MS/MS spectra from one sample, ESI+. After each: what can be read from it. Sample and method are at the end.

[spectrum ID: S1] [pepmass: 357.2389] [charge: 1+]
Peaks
85.065  4.3% <C5H9O+>
86.097  100.0% <C5H12N+>
132.102  54.0% <C6H14NO2+>
198.149  18.3% <C11H20NO2+>
$$$$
Ion C18H33N2O5+, likely [M+H]+ of C18H32N2O5; structure open. Class: Carboxylic acids and derivatives. Observed at 9.3 min.

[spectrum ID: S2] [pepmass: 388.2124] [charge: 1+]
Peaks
89.060  6.5%
95.086  7.1% <C7H11+>
97.065  5.4% <C6H9O+>
99.044  7.1% <C5H7O2+>
109.065  4.4% <C7H9O+>
109.101  5.1% <C8H13+>
111.081  4.6% <C7H11O+>
113.060  6.7% <C6H9O2+>
115.087  18.4%
116.090  4.9%
123.081  6.2% <C8H11O+>
133.086  4.6%
137.096  4.9% <C9H13O+>
342.207  100.0% <C21H28NO3+ (loss of CH2O2)>
370.315  6.0%
388.214  70.1% <precursor>
$$$$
Ion C22H30NO5+, likely [M+H]+ of C22H29NO5; structure open. Observed at 9.4 min.
Ranked candidates for C22H29NO5 [M+H]+: CC(C(=O)O)c1c(C2(C)CCCC(C)(C)C2)ccc2c1C(=O)N(CC(=O)O)C2 (0.07); CC(C(=O)O)c1c(C2(C)CCCC(C)(C)C2)ccc2c1CN(CC(=O)O)C2=O (0.03); not listed (0.90)

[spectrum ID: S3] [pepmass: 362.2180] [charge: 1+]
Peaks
85.065  18.8% <C5H9O+>
90.977  10.2%
93.070  12.9% <C7H9+>
95.049  15.0% <C6H7O+>
95.086  17.0% <C7H11+>
97.065  79.4% <C6H9O+>
99.044  100.0% <C5H7O2+>
101.060  40.6% <C5H9O2+>
102.091  19.1%
111.081  31.0% <C7H11O+>
113.060  54.7% <C6H9O2+>
115.076  19.2% <C6H11O2+>
123.081  27.5% <C8H11O+>
131.070  16.3% <C6H11O3+>
137.096  9.4% <C9H13O+>
141.091  9.5% <C8H13O2+>
157.086  12.4% <C8H13O3+>
170.154  26.3% <C10H20NO+>
$$$$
Composition C17H32NO7+; not identified further. Observed at 9.4 min.

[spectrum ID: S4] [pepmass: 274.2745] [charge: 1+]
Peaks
81.070  4.3% <C6H9+>
88.076  5.4% <C4H10NO+>
93.058  2.3%
95.086  4.3% <C7H11+>
101.060  2.8% <C5H9O2+>
102.092  2.9% <C5H12NO+>
106.086  3.9% <C4H12NO2+>
111.080  3.2% <C7H11O+>
113.060  5.0%
193.122  3.8%
212.237  2.3% <C14H30N+ (loss of C2H6O2)>
221.118  3.0%
226.253  3.8% <C15H32N+ (loss of CH4O2)>
230.191  3.7%
238.253  2.5% <C16H32N+ (loss of 2 H2O)>
239.128  3.9%
256.264  23.7% <C16H34NO+ (loss of H2O)>
274.274  100.0% <precursor>
$$$$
Composition C16H36NO2+; not identified further. Observed at 9.4 min.
Ranked candidates for C16H32O2 [M+NH4]+: Palmitic acid, CCCCCCCCCCCCCCCC(=O)O (0.17); not listed (0.83)

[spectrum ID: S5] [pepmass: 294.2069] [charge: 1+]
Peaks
81.070  5.7% <C6H9+>
90.977  11.0%
91.054  5.4% <C7H7+>
93.070  5.9% <C7H9+>
94.073  4.9%
95.086  12.5% <C7H11+>
97.065  5.5% <C6H9O+>
105.070  5.7% <C8H9+>
119.086  4.9% <C9H11+>
121.101  5.9% <C9H13+>
147.117  5.5% <C11H15+>
187.148  7.3% <C14H19+>
205.160  5.6% <C14H21O+ (loss of C3H7NO2)>
215.143  13.9% <C15H19O+ (loss of C2H9NO2)>
233.154  24.5% <C15H21O2+ (loss of C2H7NO)>
276.197  65.3% <C17H26NO2+ (loss of H2O)>
276.232  11.0%
294.207  100.0% <precursor>
$$$$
Composition C17H28NO3+; not identified further. Observed at 9.5 min.

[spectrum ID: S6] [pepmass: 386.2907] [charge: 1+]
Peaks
79.054  27.3% <C6H7+>
81.070  32.9% <C6H9+>
91.054  23.5% <C7H7+>
93.070  53.5% <C7H9+>
95.086  17.4% <C7H11+>
97.065  13.6% <C6H9O+>
107.086  27.0% <C8H11+>
111.081  40.2% <C7H11O+>
117.070  23.9% <C9H9+>
119.086  19.6% <C9H11+>
121.101  26.0% <C9H13+>
137.060  26.0% <C8H9O2+>
139.075  100.0% <C8H11O2+>
157.086  19.9% <C8H13O3+>
161.096  40.7% <C11H13O+>
163.148  32.3% <C12H19+>
195.174  19.2% <C13H23O+>
301.216  33.5% <C20H29O2+ (loss of CH11NO3)>
$$$$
Ion C21H40NO5+, likely [M+NH4]+ of C21H36O5; structure open. Class: Fatty Acyls. Observed at 9.5 min.

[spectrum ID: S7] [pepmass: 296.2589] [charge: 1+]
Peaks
79.055  35.5% <C6H7+>
81.070  38.5% <C6H9+>
91.054  22.6% <C7H7+>
93.058  27.6%
93.070  17.4% <C7H9+>
95.086  33.3% <C7H11+>
107.086  21.2% <C8H11+>
109.101  17.7% <C8H13+>
121.101  27.3% <C9H13+>
175.806  38.8%
183.806  36.6%
230.191  37.1% <C16H24N+ (loss of C2H10O2)>
238.113  32.8%
262.704  70.0%
263.205  64.0%
274.703  23.8%
275.206  37.4%
278.248  100.0% <C18H32NO+ (loss of H2O)>
$$$$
Composition C18H34NO2+; not identified further. Observed at 9.5 min.

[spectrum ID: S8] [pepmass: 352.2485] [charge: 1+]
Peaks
79.054  82.8% <C6H7+>
81.070  66.7% <C6H9+>
91.054  72.6% <C7H7+>
93.070  78.1% <C7H9+>
95.086  62.6% <C7H11+>
105.070  84.4% <C8H9+>
109.101  72.2% <C8H13+>
119.086  100.0% <C9H11+>
129.070  53.0% <C10H9+>
137.060  73.4% <C8H9O2+>
137.096  60.5% <C9H13O+>
145.101  80.4% <C11H13+>
147.081  90.1% <C10H11O+>
147.117  65.9% <C11H15+>
165.091  65.3% <C10H13O2+>
189.128  75.6% <C13H17O+>
215.143  53.8%
299.201  70.9% <C20H27O2+ (loss of 2 H2O + NH3)>
$$$$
Ion C20H34NO4+, likely [M+NH4]+ of C20H30O4; structure open. Observed at 9.5 min.

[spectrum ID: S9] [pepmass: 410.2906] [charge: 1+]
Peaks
79.055  39.0% <C6H7+>
81.070  34.4% <C6H9+>
91.054  90.0% <C7H7+>
93.070  48.1% <C7H9+>
95.086  33.3% <C7H11+>
97.065  31.0% <C6H9O+>
105.070  65.3% <C8H9+>
117.070  50.8% <C9H9+>
119.086  100.0% <C9H11+>
129.070  42.3% <C10H9+>
131.086  45.2% <C10H11+>
143.086  40.4% <C11H11+>
145.101  91.7% <C11H13+>
147.081  67.4% <C10H11O+>
159.117  33.9% <C12H15+>
161.133  29.4% <C12H17+>
169.101  60.5% <C13H13+>
187.112  49.7% <C13H15O+>
$$$$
Composition C23H40NO5+; not identified further. Observed at 9.5 min.

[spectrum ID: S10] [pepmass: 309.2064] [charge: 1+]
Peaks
81.070  9.6% <C6H9+>
85.065  18.7% <C5H9O+>
95.049  14.3% <C6H7O+>
95.086  7.2% <C7H11+>
109.065  13.3% <C7H9O+>
113.060  100.0% <C6H9O2+>
123.042  13.1%
123.081  10.8% <C8H11O+>
127.075  18.4% <C7H11O2+>
135.080  13.5% <C9H11O+>
137.058  8.3%
179.068  11.2%
217.159  7.0% <C15H21O+ (loss of C3H8O3)>
237.110  7.0%
251.126  17.1%
273.186  11.7%
291.196  25.4% <C18H27O3+ (loss of H2O)>
309.205  17.2% <precursor>
$$$$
Composition C18H29O4+; not identified further. Observed at 9.5 min.

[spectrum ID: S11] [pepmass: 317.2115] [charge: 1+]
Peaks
81.070  24.1% <C6H9+>
91.054  30.9% <C7H7+>
93.070  19.7% <C7H9+>
95.086  22.4% <C7H11+>
99.081  55.6% <C6H11O+>
105.070  25.0% <C8H9+>
117.070  41.1% <C9H9+>
119.086  26.3% <C9H11+>
129.070  20.3% <C10H9+>
131.086  21.0% <C10H11+>
143.086  19.3% <C11H11+>
151.112  100.0% <C10H15O+>
177.128  18.9% <C12H17O+>
183.117  21.5% <C14H15+>
201.127  28.6% <C14H17O+>
251.165  53.5% <C15H23O3+ (loss of C5H6)>
299.201  18.9% <C20H27O2+ (loss of H2O)>
317.211  38.4% <precursor>
$$$$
Composition C20H29O3+; not identified further. Observed at 9.6 min.

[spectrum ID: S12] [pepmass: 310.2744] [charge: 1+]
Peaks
79.054  12.4% <C6H7+>
81.070  100.0% <C6H9+>
86.060  50.4% <C4H8NO+>
93.070  16.0% <C7H9+>
95.086  49.7% <C7H11+>
105.070  14.5% <C8H9+>
107.086  14.6% <C8H11+>
109.101  22.8% <C8H13+>
119.086  11.6% <C9H11+>
121.101  14.1% <C9H13+>
123.117  14.4% <C9H15+>
131.086  12.6% <C10H11+>
133.101  12.5% <C10H13+>
135.117  14.7% <C10H15+>
145.101  14.7% <C11H13+>
179.180  14.2% <C13H23+>
274.253  14.5% <C19H32N+ (loss of 2 H2O)>
292.264  62.4% <C19H34NO+ (loss of H2O)>
$$$$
Composition C19H36NO2+; not identified further. Observed at 9.6 min.

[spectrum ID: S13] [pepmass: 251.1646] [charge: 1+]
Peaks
81.070  10.4% <C6H9+>
95.086  28.9% <C7H11+>
107.086  6.2% <C8H11+>
119.086  6.2% <C9H11+>
121.102  7.0% <C9H13+>
123.080  9.1% <C8H11O+>
131.086  6.0% <C10H11+>
133.101  5.4% <C10H13+>
145.102  6.6% <C11H13+>
147.117  6.9% <C11H15+>
159.117  7.3% <C12H15+ (loss of C3H8O3)>
177.164  6.3% <C13H21+ (loss of C2H2O3)>
187.148  20.3% <C14H19+ (loss of CH2O2 + H2O)>
193.084  84.4%
205.159  14.4% <C14H21O+ (loss of CH2O2)>
215.143  57.2% <C15H19O+ (loss of 2 H2O)>
233.154  100.0% <C15H21O2+ (loss of H2O)>
251.164  33.8% <precursor>
$$$$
Ion C15H23O3+, likely [M+H]+ of C15H22O3; structure open. Class: Prenol lipids. Observed at 9.7 min.

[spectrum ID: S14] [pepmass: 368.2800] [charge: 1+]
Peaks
99.044  100.0% <C5H7O2+>
309.206  16.9% <C18H29O4+ (loss of C3H9N)>
368.280  16.4% <precursor>
$$$$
Composition C21H38NO4+; not identified further. Observed at 9.7 min.

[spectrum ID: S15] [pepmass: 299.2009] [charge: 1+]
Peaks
81.070  15.6% <C6H9+>
91.054  19.1% <C7H7+>
93.070  15.6% <C7H9+>
105.070  15.6% <C8H9+>
117.070  21.9% <C9H9+>
119.086  14.6% <C9H11+>
129.070  30.3% <C10H9+>
131.086  19.6% <C10H11+>
133.101  15.1% <C10H13+>
143.086  29.2% <C11H11+>
145.101  16.7% <C11H13+>
157.101  25.1% <C12H13+>
171.117  33.2% <C13H15+>
183.117  14.6% <C14H15+>
185.133  20.6% <C14H17+>
263.180  18.8% <C20H23+ (loss of 2 H2O)>
281.190  20.2% <C20H25O+ (loss of H2O)>
299.201  100.0% <precursor>
$$$$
Composition C20H27O2+; not identified further. Observed at 9.7 min.

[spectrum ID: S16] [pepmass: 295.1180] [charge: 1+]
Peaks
149.023  100.0% <C8H5O3+>
163.039  21.5% <C9H7O3+>
221.044  25.2% <C11H9O5+ (loss of C4H10O)>
$$$$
Ion C15H19O6+, likely [M+H]+ of C15H18O6; structure open. Class: Benzene and substituted derivatives. Observed at 9.8 min.

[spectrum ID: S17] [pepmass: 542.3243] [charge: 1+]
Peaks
86.097  20.3% <C5H12N+>
104.107  82.1% <C5H14NO+>
125.000  7.0% <C2H6O4P+>
184.074  100.0% <C5H15NO4P+>
524.315  9.4% <C28H47NO6P+ (loss of H2O)>
542.325  19.3% <precursor>
$$$$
Level 3: LPC 20:5 | C28H48NO7P | [M+H]+. Observed at 9.8 min.

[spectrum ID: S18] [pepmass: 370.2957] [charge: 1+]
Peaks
99.044  100.0% <C5H7O2+>
311.222  13.0% <C18H31O4+ (loss of C3H9N)>
370.296  19.2% <precursor>
$$$$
Composition C21H40NO4+; not identified further. Observed at 9.8 min.

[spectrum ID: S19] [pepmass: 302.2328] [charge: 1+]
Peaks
81.070  28.3% <C6H9+>
85.065  41.2% <C5H9O+>
95.049  22.4% <C6H7O+>
95.086  30.8% <C7H11+>
99.044  4.1% <C5H7O2+>
113.060  100.0% <C6H9O2+>
131.070  78.7% <C6H11O3+>
137.133  11.9% <C10H17+>
155.143  7.7% <C10H19O+>
267.196  9.8% <C16H27O3+ (loss of H2O + NH3)>
284.293  5.7%
285.206  14.6% <C16H29O4+ (loss of NH3)>
$$$$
Composition C16H32NO4+; not identified further. Observed at 9.9 min.

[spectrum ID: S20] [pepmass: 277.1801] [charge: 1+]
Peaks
81.070  11.6% <C6H9+>
109.065  5.7% <C7H9O+>
111.044  12.4% <C6H7O2+>
135.117  4.1% <C10H15+>
137.060  100.0% <C8H9O2+>
147.117  4.6% <C11H15+>
161.096  5.1% <C11H13O+>
175.112  4.4% <C12H15O+>
203.180  5.5% <C15H23+ (loss of C2H2O3)>
231.175  7.0% <C16H23O+ (loss of CH2O2)>
249.185  4.4% <C16H25O2+ (loss of CO)>
277.179  10.3% <precursor>
$$$$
Composition C17H25O3+; not identified further. Observed at 9.9 min.

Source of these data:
Organism listed for the study: Coral
Instrument: Q Exactive
Dataset: Coral Organelles
